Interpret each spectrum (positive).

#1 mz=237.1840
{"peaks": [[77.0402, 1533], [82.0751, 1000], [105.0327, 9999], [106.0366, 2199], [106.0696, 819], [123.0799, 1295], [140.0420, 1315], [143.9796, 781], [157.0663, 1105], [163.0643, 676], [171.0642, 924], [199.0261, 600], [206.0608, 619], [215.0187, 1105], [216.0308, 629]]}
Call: Ion formula C15H25O2+; adduct and structure open. Confidence 0.95. Retention 5.6 min.
Candidates for C15H24O2 [M+H]+, with the chance of each: 2,6-di-tert-butyl-4-methoxyphenol, COc1cc(C(C)(C)C)c(O)c(C(C)(C)C)c1: 21%; 2,5-Di-tert-butyl-4-methoxyphenol, COc1cc(C(C)(C)C)c(O)cc1C(C)(C)C: 4%; other: 75%
Fragment ions: 105.0327 C7H5O+; 123.0799 C8H11O+

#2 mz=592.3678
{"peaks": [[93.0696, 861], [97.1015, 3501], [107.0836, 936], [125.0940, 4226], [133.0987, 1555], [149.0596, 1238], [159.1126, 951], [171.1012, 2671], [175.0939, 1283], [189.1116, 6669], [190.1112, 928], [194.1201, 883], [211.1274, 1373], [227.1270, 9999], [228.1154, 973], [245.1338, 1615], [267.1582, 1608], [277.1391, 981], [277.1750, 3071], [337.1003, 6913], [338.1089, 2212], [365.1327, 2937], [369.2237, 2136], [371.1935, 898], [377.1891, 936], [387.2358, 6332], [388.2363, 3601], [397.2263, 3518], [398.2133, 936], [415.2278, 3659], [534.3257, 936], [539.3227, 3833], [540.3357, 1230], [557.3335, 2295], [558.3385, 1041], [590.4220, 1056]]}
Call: Ion formula C29H54NO11+; adduct and structure open. Confidence 0.95. Retention 6.0 min.
Fragment ions: 93.0696 C7H9+; 97.1015 C7H13+; 149.0596 C9H9O2+; 171.1012 C9H15O3+; 189.1116 C9H17O4+; 227.1270 C12H19O4+; 267.1582 C15H23O4+; 337.1003 C12H19NO10+•; 338.1089 C12H20NO10+; 387.2358 C20H35O7+; 534.3257 C26H48NO10+; 539.3227 C29H47O9+; 540.3357 C25H50NO11+

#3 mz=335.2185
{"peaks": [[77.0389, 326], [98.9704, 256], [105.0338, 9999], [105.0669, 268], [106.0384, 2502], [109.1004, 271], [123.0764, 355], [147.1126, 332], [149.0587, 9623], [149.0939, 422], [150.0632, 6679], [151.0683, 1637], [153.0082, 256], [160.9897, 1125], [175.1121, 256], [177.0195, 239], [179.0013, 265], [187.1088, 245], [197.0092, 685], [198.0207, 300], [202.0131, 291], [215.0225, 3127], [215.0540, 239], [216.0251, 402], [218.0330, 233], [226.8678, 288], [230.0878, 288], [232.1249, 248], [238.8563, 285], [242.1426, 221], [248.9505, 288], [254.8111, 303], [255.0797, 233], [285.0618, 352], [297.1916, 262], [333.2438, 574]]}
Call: Ion formula C18H32NaO4+; adduct and structure open. Another ion of the same compound would help confirm this. Confidence 0.91. Retention 6.3 min.
Fragment ions: 105.0338 C7H5O+; 149.0587 C9H9O2+; 149.0939 C8H14NaO+

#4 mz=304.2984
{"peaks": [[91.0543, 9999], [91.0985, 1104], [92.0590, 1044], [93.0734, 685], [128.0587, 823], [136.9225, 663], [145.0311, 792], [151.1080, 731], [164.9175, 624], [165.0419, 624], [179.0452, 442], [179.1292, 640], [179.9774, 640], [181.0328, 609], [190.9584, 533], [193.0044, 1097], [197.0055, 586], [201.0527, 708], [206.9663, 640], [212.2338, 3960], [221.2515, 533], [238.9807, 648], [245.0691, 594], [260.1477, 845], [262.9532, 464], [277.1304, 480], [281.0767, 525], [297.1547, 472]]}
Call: Ion formula C21H38N+; adduct and structure open. Class: Benzene and substituted derivatives. Confidence 0.99. Retention 6.7 min.
Fragment ions: 91.0543 C7H7+

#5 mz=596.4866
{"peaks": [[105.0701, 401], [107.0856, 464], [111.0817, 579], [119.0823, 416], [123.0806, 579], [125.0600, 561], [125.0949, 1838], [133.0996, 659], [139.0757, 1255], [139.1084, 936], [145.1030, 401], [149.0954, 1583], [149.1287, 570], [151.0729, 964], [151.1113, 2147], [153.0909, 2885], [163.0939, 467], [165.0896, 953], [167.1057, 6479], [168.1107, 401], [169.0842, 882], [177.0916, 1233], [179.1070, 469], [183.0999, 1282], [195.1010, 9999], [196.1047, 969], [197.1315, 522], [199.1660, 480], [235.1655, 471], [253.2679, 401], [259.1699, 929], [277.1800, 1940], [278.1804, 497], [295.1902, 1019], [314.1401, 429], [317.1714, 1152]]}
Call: C35H66NO6+; most likely C35H62O6 as [M+NH4]+. No structure assigned. Confidence 0.91. Retention 10.8 min.
Fragment ions: 105.0701 C8H9+; 107.0856 C8H11+; 123.0806 C8H11O+; 125.0600 C7H9O2+; 125.0949 C8H13O+; 139.0757 C8H11O2+; 149.0954 C10H13O+; 151.1113 C10H15O+; 153.0909 C9H13O2+; 165.0896 C10H13O2+; 167.1057 C10H15O2+; 179.1070 C11H15O2+; 195.1010 C11H15O3+; 197.1315 C15H17+; 277.1800 C17H25O3+; 295.1902 C17H27O4+

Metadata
Species: Homo sapiens
Acquired on: maXis
Study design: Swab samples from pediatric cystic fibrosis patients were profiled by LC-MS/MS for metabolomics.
Method: maXis LC-MS/MS
Clinical group: pediatric cystic fibrosis
Project: Pediatric CF samples
Keywords: Cystic fibrosis, pediatric
